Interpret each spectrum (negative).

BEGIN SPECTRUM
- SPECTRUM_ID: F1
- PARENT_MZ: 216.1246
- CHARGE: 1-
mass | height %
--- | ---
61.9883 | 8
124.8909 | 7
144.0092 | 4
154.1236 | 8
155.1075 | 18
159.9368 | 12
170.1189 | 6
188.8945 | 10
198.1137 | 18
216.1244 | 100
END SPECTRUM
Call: Ion formula C10H18NO4-; adduct and structure open. Estimated probability 1.00. Retention 4.7 min. Collision energy 30.
Annotated peaks: 154.1236: C9H16NO- loss of CH2O3; 155.1075: C9H15O2- loss of CH3NO2; 170.1189: C9H16NO2- loss of CH2O2; 198.1137: C10H16NO3- loss of H2O; 216.1244: C10H18NO4- (precursor)

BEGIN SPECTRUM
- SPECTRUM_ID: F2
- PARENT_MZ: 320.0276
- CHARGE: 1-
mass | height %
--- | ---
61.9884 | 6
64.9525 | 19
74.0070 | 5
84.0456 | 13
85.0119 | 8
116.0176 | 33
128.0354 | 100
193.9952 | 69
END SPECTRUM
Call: Level 4: C11H15NO6S2 | [M-H]-. Retention 5.1 min. Collision energy 30.
Annotated peaks: 64.9525: HS2-; 74.0070: C2H4NS-; 84.0456: C4H6NO-; 85.0119: C4H5S-; 116.0176: C4H6NOS-; 128.0354: C5H6NO3- loss of C6H8O3S2; 193.9952: C5H8NO3S2- loss of C6H6O3

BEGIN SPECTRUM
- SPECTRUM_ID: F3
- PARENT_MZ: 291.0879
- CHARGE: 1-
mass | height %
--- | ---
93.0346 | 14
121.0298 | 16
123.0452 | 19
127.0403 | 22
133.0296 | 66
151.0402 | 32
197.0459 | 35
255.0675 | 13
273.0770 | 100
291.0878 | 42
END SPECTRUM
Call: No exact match. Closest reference: tetrahydrodaidzein, Oc1ccc(C2COc3cc(O)ccc3C2O)cc1 ([M-H]- 257.0819), shifted by +34.0055 (+H2O2). (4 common, 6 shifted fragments) Formula C15H16O6, [M-H]-. The scaffold is a hypothesis. Retention 4.1 min. Collision energy 30.
Annotated peaks: 93.0346: C6H5O- loss of C9H10O5; 121.0298: C7H5O2- loss of C8H10O4; 123.0452: C7H7O2- loss of C8H8O4; 127.0403: C6H7O3- loss of C9H8O3; 133.0296: C8H5O2- loss of C7H10O4; 151.0402: C8H7O3- loss of C7H8O3; 273.0770: C15H13O5- loss of H2O; 291.0878: C15H15O6- (precursor)

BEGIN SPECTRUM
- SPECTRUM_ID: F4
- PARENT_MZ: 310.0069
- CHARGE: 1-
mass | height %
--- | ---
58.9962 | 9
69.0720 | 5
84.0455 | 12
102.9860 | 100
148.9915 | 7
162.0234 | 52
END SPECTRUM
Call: C9H12NO7S2-; most likely C9H13NO7S2 as [M-H]-. No structure assigned. Class: Carboxylic acids and derivatives. Estimated probability 0.98. Retention 4.4 min. Collision energy 30.
Candidates for C9H13NO7S2 [M-H]-, with the chance of each: CC(=O)NC(CSSC(CC(=O)O)C(=O)O)C(=O)O (in silico) 19%; not listed 81%
Annotated peaks: 58.9962: C2H3S-; 69.0720: C5H9-; 84.0455: C4H6NO-; 102.9860: C3H3O2S-; 148.9915: C4H5O4S- loss of C5H7NO3S; 162.0234: C5H8NO3S- loss of C4H4O4S

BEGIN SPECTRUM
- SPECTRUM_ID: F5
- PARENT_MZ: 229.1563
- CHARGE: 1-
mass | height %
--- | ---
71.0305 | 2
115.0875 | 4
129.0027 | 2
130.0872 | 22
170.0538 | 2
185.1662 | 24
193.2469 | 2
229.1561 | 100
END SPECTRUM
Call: C11H21N2O3-; most likely C11H22N2O3 as [M-H]-. No structure assigned. Estimated probability 0.99. Retention 4.8 min. Collision energy 30.
Candidates for C11H22N2O3 [M-H]-, with the chance of each: Valylleucine, CC(C)CC(NC(=O)C(N)C(C)C)C(=O)O 19%; ValylIsoleucine, CCC(C)C(NC(=O)C(N)C(C)C)C(=O)O 10%; not listed 71%
Annotated peaks: 115.0875: C5H11N2O- loss of C6H10O2; 130.0872: C6H12NO2- loss of C5H9NO; 185.1662: C10H21N2O- loss of CO2; 229.1561: C11H21N2O3- (precursor)

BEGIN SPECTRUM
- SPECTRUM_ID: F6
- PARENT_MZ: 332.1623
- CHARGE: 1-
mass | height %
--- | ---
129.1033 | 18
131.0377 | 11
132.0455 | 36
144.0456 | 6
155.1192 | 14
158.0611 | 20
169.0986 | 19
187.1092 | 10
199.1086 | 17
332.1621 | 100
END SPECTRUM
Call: C17H22N3O4-; most likely C17H23N3O4 as [M-H]-. No structure assigned. Estimated probability 0.99. Retention 4.7 min. Collision energy 30.
Annotated peaks: 129.1033: C6H13N2O-; 131.0377: C8H5NO-•; 132.0455: C8H6NO-; 144.0456: C9H6NO- loss of C8H16N2O3; 155.1192: C8H15N2O- loss of C9H7NO3; 158.0611: C10H8NO- loss of C7H14N2O3; 169.0986: C8H13N2O2- loss of C9H9NO2; 187.1092: C8H15N2O3- loss of C9H7NO; 199.1086: C9H15N2O3- loss of C8H7NO; 332.1621: C17H22N3O4- (precursor)

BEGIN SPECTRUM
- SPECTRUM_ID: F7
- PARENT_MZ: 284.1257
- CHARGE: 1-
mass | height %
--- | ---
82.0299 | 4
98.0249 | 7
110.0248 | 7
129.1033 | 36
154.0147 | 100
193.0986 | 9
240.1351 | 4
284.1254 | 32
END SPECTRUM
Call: Ion formula probably C12H18N3O5-. Estimated probability 0.84. Retention 4.5 min. Collision energy 30.
Annotated peaks: 82.0299: C4H4NO-; 98.0249: C4H4NO2- loss of C8H14N2O3; 110.0248: C5H4NO2- loss of C7H14N2O3; 129.1033: C6H13N2O- loss of C6H5NO4; 154.0147: C6H4NO4- loss of C6H14N2O; 193.0986: C10H13N2O2- loss of C2H5NO3; 240.1351: C11H18N3O3- loss of CO2; 284.1254: C12H18N3O5- (precursor)

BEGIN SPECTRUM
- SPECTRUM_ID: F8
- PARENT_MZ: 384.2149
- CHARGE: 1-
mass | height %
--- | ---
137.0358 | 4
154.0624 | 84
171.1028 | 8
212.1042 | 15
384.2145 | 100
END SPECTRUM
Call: C18H30N3O6-; most likely C18H31N3O6 as [M-H]-. No structure assigned. Estimated probability 0.98. Retention 5.0 min. Collision energy 30.
Annotated peaks: 137.0358: C6H5N2O2-; 154.0624: C6H8N3O2-; 171.1028: C9H15O3-; 212.1042: C9H14N3O3- loss of C9H16O3; 384.2145: C18H30N3O6- (precursor)

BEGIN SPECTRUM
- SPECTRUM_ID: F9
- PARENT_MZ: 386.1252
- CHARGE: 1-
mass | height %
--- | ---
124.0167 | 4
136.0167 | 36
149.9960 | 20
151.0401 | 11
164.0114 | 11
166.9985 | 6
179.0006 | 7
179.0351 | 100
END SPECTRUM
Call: Ion formula probably C20H20NO7-. Estimated probability 0.80. Retention 5.0 min. Collision energy 30.
Annotated peaks: 136.0167: C7H4O3-•; 151.0401: C8H7O3-; 179.0351: C9H7O4-

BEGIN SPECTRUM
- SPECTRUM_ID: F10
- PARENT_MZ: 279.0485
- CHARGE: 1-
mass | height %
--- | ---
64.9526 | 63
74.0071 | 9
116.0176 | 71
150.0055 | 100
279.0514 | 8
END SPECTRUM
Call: C9H15N2O4S2-; most likely C9H16N2O4S2 as [M-H]-. No structure assigned. Estimated probability 0.99. Retention 4.4 min. Collision energy 30.
Candidates for C9H16N2O4S2 [M-H]-, with the chance of each: 2-acetamido-3-(2-acetamidoethyldisulfanyl)propanoic acid, CC(=O)NCCSSCC(NC(C)=O)C(=O)O (in silico) 15%; CC(=O)NC(CSSCC(N)C(C)=O)C(=O)O (in silico) 5%; not listed 80%
Annotated peaks: 64.9526: HS2-; 74.0071: C2H4NS-; 116.0176: C4H6NOS- loss of C5H9NO3S; 150.0055: C4H8NOS2- loss of C5H7NO3

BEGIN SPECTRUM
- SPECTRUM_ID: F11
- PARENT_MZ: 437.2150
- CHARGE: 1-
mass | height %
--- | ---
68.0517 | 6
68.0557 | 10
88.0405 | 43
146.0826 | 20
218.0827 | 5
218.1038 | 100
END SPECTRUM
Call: Ion formula C18H33N2O10-; adduct and structure open. Class: Organooxygen compounds. Estimated probability 1.00. Retention 3.4 min. Collision energy 30.
Annotated peaks: 88.0405: C3H6NO2-; 146.0826: C6H12NO3-; 218.0827: C12H12NO3-; 218.1038: C9H16NO5-

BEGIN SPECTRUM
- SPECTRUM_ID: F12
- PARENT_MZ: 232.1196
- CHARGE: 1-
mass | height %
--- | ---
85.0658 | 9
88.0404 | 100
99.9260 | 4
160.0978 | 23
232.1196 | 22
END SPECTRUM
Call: C10H18NO5-; most likely C10H19NO5 as [M-H]-. No structure assigned. Estimated probability 0.97. Retention 4.9 min. Collision energy 30.
Candidates for C10H19NO5 [M-H]-, with the chance of each: CC(O)C(C)(C)C(O)C(=O)NCCC(=O)O 45%; CC(C)(CCO)C(O)C(=O)NCCC(=O)O 4%; COCC(C)(C)C(O)C(=O)NCCC(=O)O 3%; not listed 48%
Annotated peaks: 85.0658: C5H9O- loss of C5H9NO4; 88.0404: C3H6NO2- loss of C7H12O3; 160.0978: C7H14NO3- loss of C3H4O2; 232.1196: C10H18NO5- (precursor)

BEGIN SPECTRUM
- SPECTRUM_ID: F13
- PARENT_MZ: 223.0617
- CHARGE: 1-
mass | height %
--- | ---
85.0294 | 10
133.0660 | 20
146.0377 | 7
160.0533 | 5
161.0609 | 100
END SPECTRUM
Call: C11H11O5-; most likely C11H12O5 as [M-H]-. No structure assigned. Estimated probability 0.98. Retention 4.5 min. Collision energy 30.
Annotated peaks: 85.0294: C4H5O2- loss of C7H6O3; 133.0660: C9H9O- loss of C2H2O4; 161.0609: C10H9O2- loss of CH2O3

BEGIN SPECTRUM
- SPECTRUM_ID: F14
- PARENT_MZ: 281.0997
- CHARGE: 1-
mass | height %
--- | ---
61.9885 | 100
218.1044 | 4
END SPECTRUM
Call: Ion formula C9H17N2O8-; adduct and structure open. Estimated probability 0.96. Retention 3.4 min. Collision energy 30.

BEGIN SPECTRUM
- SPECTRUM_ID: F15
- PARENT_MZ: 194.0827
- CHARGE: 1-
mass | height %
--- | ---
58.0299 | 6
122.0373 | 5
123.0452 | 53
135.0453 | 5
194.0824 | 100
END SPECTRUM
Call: [M-H]- of C10H13NO3: N-Acetyldopamine, CC(=O)NCCc1ccc(O)c(O)c1. Class: Phenols. Estimated probability 0.94. Retention 4.6 min. Collision energy 30.
Candidates for C10H13NO3 [M-H]-, with the chance of each: N-Acetyldopamine, CC(=O)NCCc1ccc(O)c(O)c1 94%; not listed 6%
Annotated peaks: 58.0299: C2H4NO- loss of C8H8O2; 123.0452: C7H7O2- (*Cc1ccc(O)c(O)c1); 135.0453: C8H7O2- (*CCc1ccc(O)c(O)c1); 194.0824: C10H12NO3- (precursor)

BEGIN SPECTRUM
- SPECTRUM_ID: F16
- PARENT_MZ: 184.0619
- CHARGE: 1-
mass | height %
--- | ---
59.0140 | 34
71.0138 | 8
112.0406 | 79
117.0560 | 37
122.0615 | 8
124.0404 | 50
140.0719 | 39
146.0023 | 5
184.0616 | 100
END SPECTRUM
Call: Ion formula C8H10NO4-; adduct and structure open. Estimated probability 1.00. Retention 4.0 min. Collision energy 30.
Annotated peaks: 59.0140: C2H3O2- loss of C6H7NO2; 71.0138: C3H3O2- loss of C5H7NO2; 112.0406: C5H6NO2- loss of C3H4O2; 117.0560: C5H9O3- loss of C3HNO; 122.0615: C7H8NO- loss of CH2O3; 124.0404: C6H6NO2- loss of C2H4O2; 140.0719: C7H10NO2- loss of CO2; 184.0616: C8H10NO4- (precursor)

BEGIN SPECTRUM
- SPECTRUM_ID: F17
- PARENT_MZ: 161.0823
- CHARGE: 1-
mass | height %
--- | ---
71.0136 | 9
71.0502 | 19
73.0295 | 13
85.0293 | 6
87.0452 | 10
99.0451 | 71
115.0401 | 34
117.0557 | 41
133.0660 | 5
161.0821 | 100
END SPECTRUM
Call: Ion formula C7H13O4-; adduct and structure open. Estimated probability 1.00. Retention 4.2 min. Collision energy 30.
Annotated peaks: 71.0136: C3H3O2- loss of C4H10O2; 71.0502: C4H7O- loss of C3H6O3; 73.0295: C3H5O2- loss of C4H8O2; 85.0293: C4H5O2- loss of C3H8O2; 87.0452: C4H7O2- loss of C3H6O2; 99.0451: C5H7O2- loss of C2H6O2; 115.0401: C5H7O3- loss of C2H6O; 117.0557: C5H9O3- loss of C2H4O; 161.0821: C7H13O4- (precursor)

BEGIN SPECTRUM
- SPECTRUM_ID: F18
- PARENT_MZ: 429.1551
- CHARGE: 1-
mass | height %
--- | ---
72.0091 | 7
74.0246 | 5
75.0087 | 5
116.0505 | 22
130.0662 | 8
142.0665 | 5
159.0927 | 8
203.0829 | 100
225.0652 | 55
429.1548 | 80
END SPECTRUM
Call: Ion formula C22H22N4NaO4-; adduct and structure open. This ion alone may not settle the call. Estimated probability 0.97. Retention 4.5 min. Collision energy 30.
Annotated peaks: 72.0091: C2H2NO2-; 74.0246: C2H4NO2-; 75.0087: C2H3O3-; 116.0505: C8H6N-; 130.0662: C9H8N-; 142.0665: C10H8N-; 159.0927: C10H11N2-; 203.0829: C11H11N2O2-; 225.0652: C11H10N2NaO2-; 429.1548: C22H22N4NaO4- (precursor)

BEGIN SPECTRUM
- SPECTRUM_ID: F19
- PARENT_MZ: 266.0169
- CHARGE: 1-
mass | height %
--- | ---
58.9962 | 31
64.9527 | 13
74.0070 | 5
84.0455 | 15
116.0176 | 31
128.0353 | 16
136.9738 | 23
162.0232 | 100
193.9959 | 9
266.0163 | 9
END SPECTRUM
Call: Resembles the [M-H]- spectrum of N,N'-Diacetyl-L-cystine (CC(=O)NC(CSSCC(NC(C)=O)C(=O)O)C(=O)O, m/z 323.0377); the precursor differs by -C2H3NO. 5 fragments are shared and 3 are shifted. So [M-H]- of C8H13NO5S2. Reads as a glycine residue removed. The link is tentative. Retention 5.3 min. Collision energy 30.
Annotated peaks: 58.9962: C2H3S-; 64.9527: HS2-; 74.0070: C2H4NS- loss of C6H8O5S; 84.0455: C4H6NO- loss of C4H6O4S2; 116.0176: C4H6NOS- loss of C4H6O4S; 128.0353: C5H6NO3- loss of C3H6O2S2; 136.9738: C3H5O2S2- loss of C5H7NO3; 162.0232: C5H8NO3S- loss of C3H4O2S; 193.9959: C5H8NO3S2- loss of C3H4O2; 266.0163: C8H12NO5S2- (precursor)

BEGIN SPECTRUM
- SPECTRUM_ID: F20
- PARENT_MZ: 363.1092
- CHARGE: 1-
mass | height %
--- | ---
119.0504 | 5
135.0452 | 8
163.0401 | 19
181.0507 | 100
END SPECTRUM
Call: Ion formula C18H19O8-; adduct and structure open. Class: Phenylpropanoic acids. Estimated probability 1.00. Retention 4.6 min. Collision energy 30.
Annotated peaks: 119.0504: C8H7O-; 135.0452: C8H7O2-; 163.0401: C9H7O3-; 181.0507: C9H9O4- loss of C9H10O4

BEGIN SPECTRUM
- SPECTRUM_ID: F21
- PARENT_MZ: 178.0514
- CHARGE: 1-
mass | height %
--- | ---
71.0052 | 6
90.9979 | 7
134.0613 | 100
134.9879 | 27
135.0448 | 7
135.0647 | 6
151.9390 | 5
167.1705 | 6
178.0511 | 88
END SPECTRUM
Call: C9H8NO3-; most likely C9H9NO3 as [M-H]-. No structure assigned. Estimated probability 0.96. Retention 5.4 min. Collision energy 30.
Candidates for C9H9NO3 [M-H]-, with the chance of each: 4-Acetamidobenzoic acid, CC(=O)Nc1ccc(C(=O)O)cc1 16%; Hippuric acid, O=C(O)CNC(=O)c1ccccc1 8%; not listed 76%
Annotated peaks: 134.0613: C8H8NO- loss of CO2; 135.0448: C8H7O2- loss of HNCO; 178.0511: C9H8NO3- (precursor)

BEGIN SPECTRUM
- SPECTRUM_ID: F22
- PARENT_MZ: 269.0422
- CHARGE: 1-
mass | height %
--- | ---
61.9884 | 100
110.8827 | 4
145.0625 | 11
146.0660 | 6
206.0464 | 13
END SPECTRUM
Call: Ion formula C10H9N2O7-; adduct and structure open. Estimated probability 0.98. Retention 5.3 min. Collision energy 30.

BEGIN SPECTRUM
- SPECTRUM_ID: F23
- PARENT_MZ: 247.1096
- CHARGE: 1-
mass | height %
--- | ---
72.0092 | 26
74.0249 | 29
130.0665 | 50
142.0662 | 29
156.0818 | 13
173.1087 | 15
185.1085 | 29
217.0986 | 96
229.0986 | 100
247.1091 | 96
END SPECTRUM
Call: C13H15N2O3-; most likely C13H16N2O3 as [M-H]-. No structure assigned. Estimated probability 0.99. Retention 4.8 min. Collision energy 30.
Candidates for C13H16N2O3 [M-H]-, with the chance of each: 2-amino-3-[2-(2-hydroxyethyl)-1H-indol-3-yl]propanoic acid, NC(Cc1c(CCO)[nH]c2ccccc12)C(=O)O 34%; NC(CC12OCCC1Nc1ccccc12)C(=O)O 9%; NC(CC12CCOC1Nc1ccccc12)C(=O)O 6%; NC(CC12COCC1Nc1ccccc12)C(=O)O 4%; not listed 47%
Annotated peaks: 72.0092: C2H2NO2- loss of C11H13NO; 74.0249: C2H4NO2- loss of C11H11NO; 130.0665: C9H8N- loss of C4H7NO3; 142.0662: C10H8N- loss of C3H7NO3; 156.0818: C11H10N- loss of C2H5NO3; 173.1087: C11H13N2- loss of C2H2O3; 185.1085: C12H13N2- loss of CH2O3; 217.0986: C12H13N2O2- loss of CH2O; 229.0986: C13H13N2O2- loss of H2O; 247.1091: C13H15N2O3- (precursor)

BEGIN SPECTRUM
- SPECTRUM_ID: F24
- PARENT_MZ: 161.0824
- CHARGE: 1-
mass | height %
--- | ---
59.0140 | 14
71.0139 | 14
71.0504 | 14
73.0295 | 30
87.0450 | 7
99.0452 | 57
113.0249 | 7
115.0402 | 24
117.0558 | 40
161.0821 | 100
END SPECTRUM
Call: Ion formula C7H13O4-; adduct and structure open. Estimated probability 1.00. Retention 5.2 min. Collision energy 30.
Annotated peaks: 59.0140: C2H3O2- loss of C5H10O2; 71.0139: C3H3O2- loss of C4H10O2; 71.0504: C4H7O- loss of C3H6O3; 73.0295: C3H5O2- loss of C4H8O2; 87.0450: C4H7O2- loss of C3H6O2; 99.0452: C5H7O2- loss of C2H6O2; 113.0249: C5H5O3- loss of C2H8O; 115.0402: C5H7O3- loss of C2H6O; 117.0558: C5H9O3- loss of C2H4O; 161.0821: C7H13O4- (precursor)

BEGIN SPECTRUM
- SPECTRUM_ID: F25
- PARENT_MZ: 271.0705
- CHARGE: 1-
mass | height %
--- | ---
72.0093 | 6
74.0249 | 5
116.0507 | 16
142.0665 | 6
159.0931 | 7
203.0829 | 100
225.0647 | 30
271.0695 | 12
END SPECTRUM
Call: Ion formula C12H12N2NaO4-; adduct and structure open. This ion alone may not settle the call. Estimated probability 0.92. Retention 4.5 min. Collision energy 30.
Annotated peaks: 72.0093: C2H2NO2- loss of C10H10NNaO2; 74.0249: C2H4NO2- loss of C10H8NNaO2; 116.0507: C8H6N- loss of C4H6NNaO4; 142.0665: C10H8N- loss of C2H4NNaO4; 159.0931: C10H11N2- loss of C2HNaO4; 203.0829: C11H11N2O2- loss of CHNaO2; 225.0647: C11H10N2NaO2- loss of CH2O2; 271.0695: C12H12N2NaO4- (precursor)

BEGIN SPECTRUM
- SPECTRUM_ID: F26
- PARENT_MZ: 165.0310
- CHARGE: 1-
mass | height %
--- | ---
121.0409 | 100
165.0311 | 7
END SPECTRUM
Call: C7H5N2O3-; most likely C7H6N2O3 as [M-H]-. No structure assigned. Class: Pyridines and derivatives. Estimated probability 1.00. Retention 3.9 min. Collision energy 30.
Annotated peaks: 121.0409: C6H5N2O- loss of CO2; 165.0311: C7H5N2O3- (precursor)

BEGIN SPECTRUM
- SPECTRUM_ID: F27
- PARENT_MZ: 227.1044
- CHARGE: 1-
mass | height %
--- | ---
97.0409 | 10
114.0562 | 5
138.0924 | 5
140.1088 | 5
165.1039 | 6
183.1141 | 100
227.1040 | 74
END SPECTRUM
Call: C10H15N2O4-; most likely C10H16N2O4 as [M-H]-. No structure assigned. Estimated probability 0.98. Retention 4.9 min. Collision energy 30.
Candidates for C10H16N2O4 [M-H]-, with the chance of each: CC(C)CC1NC(=O)C(CC(=O)O)NC1=O 14%; 2-(5-butan-2-yl-3,6-dioxopiperazin-2-yl)acetic acid, CCC(C)C1NC(=O)C(CC(=O)O)NC1=O (in silico) 8%; not listed 78%
Annotated peaks: 97.0409: C4H5N2O- loss of C6H10O3; 114.0562: C5H8NO2- loss of C5H7NO2; 138.0924: C8H12NO- loss of C2H3NO3; 140.1088: C8H14NO- loss of C2HNO3; 165.1039: C9H13N2O- loss of CH2O3; 183.1141: C9H15N2O2- loss of CO2; 227.1040: C10H15N2O4- (precursor)

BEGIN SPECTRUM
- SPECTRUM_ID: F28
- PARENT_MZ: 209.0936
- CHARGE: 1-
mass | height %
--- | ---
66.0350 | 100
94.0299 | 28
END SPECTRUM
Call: C10H13N2O3-; most likely C10H14N2O3 as [M-H]-. No structure assigned. Class: Carboxylic acids and derivatives. Estimated probability 0.97. Retention 4.8 min. Collision energy 30.
Candidates for C10H14N2O3 [M-H]-, with the chance of each: 3-methyl-2-(1H-pyrrole-2-carbonylamino)butanoic acid, CC(C)C(NC(=O)c1ccc[nH]1)C(=O)O 40%; 1-(6-hydroxy-3-pyridyl)-4-(methylamino)butan-1-one, CNCCCC(=O)c1ccc(O)nc1O 5%; CC(C)C(N)C(=O)n1cccc1C(=O)O (in silico) 3%; not listed 52%
Annotated peaks: 66.0350: C4H4N- loss of C6H9NO3; 94.0299: C5H4NO- loss of C5H9NO2

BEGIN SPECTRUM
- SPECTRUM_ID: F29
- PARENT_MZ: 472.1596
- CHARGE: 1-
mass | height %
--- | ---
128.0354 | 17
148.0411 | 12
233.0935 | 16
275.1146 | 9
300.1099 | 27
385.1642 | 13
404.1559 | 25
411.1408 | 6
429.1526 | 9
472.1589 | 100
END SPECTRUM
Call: C20H22N7O7-; most likely C20H23N7O7 as [M-H]-. No structure assigned. Estimated probability 0.98. Retention 4.4 min. Collision energy 30.
Candidates for C20H23N7O7 [M-H]-, with the chance of each: N=c1nc(O)c2c([nH]1)N=CC(CNc1ccc(C(=O)NC(CCC(=O)O)C(=O)O)cc1)N2CO 14%; CN1C(=O)c2nc(N)nc(=O)n2CC1CNc1ccc(C(=O)NC(CCC(=O)O)C(=O)O)cc1 7%; Nc1nc(O)c2c(n1)NC(CNc1ccc(C(=O)NC(CCC(=O)O)C(=O)O)cc1)CN2C=O 4%; not listed 75%
Annotated peaks: 128.0354: C5H6NO3-; 148.0411: C8H6NO2-; 233.0935: C12H13N2O3-; 385.1642: C18H21N6O4- loss of C2HNO3; 411.1408: C19H19N6O5- loss of CH3NO2; 429.1526: C19H21N6O6- loss of HNCO; 472.1589: C20H22N7O7- (precursor)

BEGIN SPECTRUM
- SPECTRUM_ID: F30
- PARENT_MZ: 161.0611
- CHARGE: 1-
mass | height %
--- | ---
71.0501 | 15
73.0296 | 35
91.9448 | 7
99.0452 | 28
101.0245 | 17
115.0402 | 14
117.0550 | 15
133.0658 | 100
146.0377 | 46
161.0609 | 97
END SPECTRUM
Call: C10H9O2-; most likely C10H10O2 as [M-H]-. No structure assigned. Estimated probability 0.93. Retention 4.5 min. Collision energy 30.
Candidates for C10H10O2 [M-H]-, with the chance of each: 3,6-dimethyl-1-benzofuran-4-ol, Cc1cc(O)c2c(C)coc2c1 10%; 4-hydroxy-7-methyl-1-indanone, Cc1ccc(O)c2c1C(=O)CC2 6%; 3,6-dimethyl-1-benzofuran-5-ol, Cc1cc2occ(C)c2cc1O 5%; not listed 79%
Annotated peaks: 73.0296: C3H5O2- loss of C7H4; 133.0658: C9H9O- loss of CO; 146.0377: C9H6O2-•; 161.0609: C10H9O2- (precursor)

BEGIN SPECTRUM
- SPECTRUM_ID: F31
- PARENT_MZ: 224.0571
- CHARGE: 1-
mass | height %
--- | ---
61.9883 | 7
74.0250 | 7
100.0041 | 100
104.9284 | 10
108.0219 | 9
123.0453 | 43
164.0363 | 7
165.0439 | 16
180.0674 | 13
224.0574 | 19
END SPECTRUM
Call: Ion formula C10H10NO5-; adduct and structure open. Estimated probability 1.00. Retention 4.7 min. Collision energy 30.
Annotated peaks: 74.0250: C2H4NO2- loss of C8H6O3; 100.0041: C3H2NO3- loss of C7H8O2; 123.0453: C7H7O2- loss of C3H3NO3; 164.0363: C8H6NO3- loss of C2H4O2; 165.0439: C8H7NO3-•; 180.0674: C9H10NO3- loss of CO2; 224.0574: C10H10NO5- (precursor)

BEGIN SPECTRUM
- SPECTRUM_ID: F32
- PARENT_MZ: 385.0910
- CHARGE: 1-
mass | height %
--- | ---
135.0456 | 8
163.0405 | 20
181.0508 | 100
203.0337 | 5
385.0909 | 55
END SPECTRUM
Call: Ion formula C18H18NaO8-; adduct and structure open. This ion alone may not settle the call. Estimated probability 0.98. Retention 4.6 min. Collision energy 30.
Annotated peaks: 135.0456: C8H7O2-; 163.0405: C9H7O3-; 181.0508: C9H9O4-; 385.0909: C18H18NaO8- (precursor)

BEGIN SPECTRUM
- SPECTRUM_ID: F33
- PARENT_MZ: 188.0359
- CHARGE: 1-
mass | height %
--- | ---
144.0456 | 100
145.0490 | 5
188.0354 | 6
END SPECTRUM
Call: C10H6NO3-; most likely C10H7NO3 as [M-H]-. No structure assigned. Estimated probability 0.99. Retention 4.9 min. Collision energy 30.
Candidates for C10H7NO3 [M-H]-, with the chance of each: Kynurenic acid, O=C(O)c1cc(=O)c2ccccc2[nH]1 36%; 4-oxo-1H-quinoline-3-carboxylic acid, O=C(O)c1cnc2ccccc2c1O 4%; not listed 60%
Annotated peaks: 144.0456: C9H6NO- loss of CO2; 188.0354: C10H6NO3- (precursor)

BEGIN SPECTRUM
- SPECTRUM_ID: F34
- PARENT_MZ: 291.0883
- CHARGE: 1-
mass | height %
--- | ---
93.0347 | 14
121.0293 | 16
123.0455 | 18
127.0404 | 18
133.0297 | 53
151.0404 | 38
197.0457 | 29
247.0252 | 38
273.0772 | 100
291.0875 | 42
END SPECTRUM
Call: C15H15O6-; most likely C15H16O6 as [M-H]-. No structure assigned. Estimated probability 0.99. Retention 4.9 min. Collision energy 30.
Annotated peaks: 93.0347: C6H5O- loss of C9H10O5; 121.0293: C7H5O2- loss of C8H10O4; 123.0455: C7H7O2- loss of C8H8O4; 127.0404: C6H7O3- loss of C9H8O3; 133.0297: C8H5O2- loss of C7H10O4; 151.0404: C8H7O3- loss of C7H8O3; 197.0457: C9H9O5- loss of C6H6O; 247.0252: C12H7O6- loss of C3H8; 273.0772: C15H13O5- loss of H2O; 291.0875: C15H15O6- (precursor)

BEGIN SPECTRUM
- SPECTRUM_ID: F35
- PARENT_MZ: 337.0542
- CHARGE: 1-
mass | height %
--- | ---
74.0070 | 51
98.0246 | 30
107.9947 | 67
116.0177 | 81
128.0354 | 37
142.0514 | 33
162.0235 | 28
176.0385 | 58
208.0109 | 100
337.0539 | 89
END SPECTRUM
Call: C11H17N2O6S2-; most likely C11H18N2O6S2 as [M-H]-. No structure assigned. Estimated probability 0.89. Retention 4.9 min. Collision energy 30.
Candidates for C11H18N2O6S2 [M-H]-, with the chance of each: COC(=O)C(CSSCC(NC(C)=O)C(=O)O)NC(C)=O (in silico) 9%; CC(=O)NCC(CSSCC(CNC=O)C(=O)O)C(=O)O 3%; not listed 88%
Annotated peaks: 74.0070: C2H4NS-; 98.0246: C4H4NO2-; 116.0177: C4H6NOS-; 128.0354: C5H6NO3-; 142.0514: C6H8NO3- loss of C5H9NO3S2; 162.0235: C5H8NO3S- loss of C6H9NO3S; 176.0385: C6H10NO3S- loss of C5H7NO3S; 208.0109: C6H10NO3S2- loss of C5H7NO3; 337.0539: C11H17N2O6S2- (precursor)

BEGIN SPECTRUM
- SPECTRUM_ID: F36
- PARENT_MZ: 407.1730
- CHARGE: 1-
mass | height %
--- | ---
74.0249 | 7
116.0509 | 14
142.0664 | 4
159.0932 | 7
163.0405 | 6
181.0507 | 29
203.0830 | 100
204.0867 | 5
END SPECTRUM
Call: Ion formula C22H23N4O4-; adduct and structure open. Estimated probability 0.99. Retention 4.5 min. Collision energy 30.
Annotated peaks: 74.0249: C2H4NO2-; 116.0509: C8H6N-; 142.0664: C10H8N-; 159.0932: C10H11N2-; 163.0405: C9H7O3-; 181.0507: C9H9O4-; 203.0830: C11H11N2O2-

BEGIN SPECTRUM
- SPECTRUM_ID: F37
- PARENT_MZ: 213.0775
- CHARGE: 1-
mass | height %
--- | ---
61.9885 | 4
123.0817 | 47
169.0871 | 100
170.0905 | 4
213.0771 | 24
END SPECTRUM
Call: C10H13O5-; most likely C10H14O5 as [M-H]-. No structure assigned. Estimated probability 0.97. Retention 5.4 min. Collision energy 30.
Annotated peaks: 123.0817: C8H11O- loss of C2H2O4; 169.0871: C9H13O3- loss of CO2; 213.0771: C10H13O5- (precursor)

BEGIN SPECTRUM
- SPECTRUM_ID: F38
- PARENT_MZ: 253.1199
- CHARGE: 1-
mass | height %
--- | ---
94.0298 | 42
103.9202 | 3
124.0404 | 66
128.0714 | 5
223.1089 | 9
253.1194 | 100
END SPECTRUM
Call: C12H17N2O4-; most likely C12H18N2O4 as [M-H]-. No structure assigned. Estimated probability 0.99. Retention 4.1 min. Collision energy 30.
Candidates for C12H18N2O4 [M-H]-, with the chance of each: pyrraline, NC(CCCCn1c(C=O)ccc1CO)C(=O)O 23%; Pyridosine, Cc1cc(=O)c(O)cn1CCCCC(N)C(=O)O 6%; NC(CCCC[n+]1cc([O-])cc(CO)c1)C(=O)O 3%; CCCCC(Nn1c(C=O)ccc1CO)C(=O)O 3%; not listed 65%
Annotated peaks: 94.0298: C5H4NO- loss of C7H13NO3; 124.0404: C6H6NO2- loss of C6H11NO2; 128.0714: C6H10NO2- loss of C6H7NO2; 223.1089: C11H15N2O3- loss of CH2O; 253.1194: C12H17N2O4- (precursor)

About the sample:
Acquired on: Thermo Scientific Q Exactive Plus
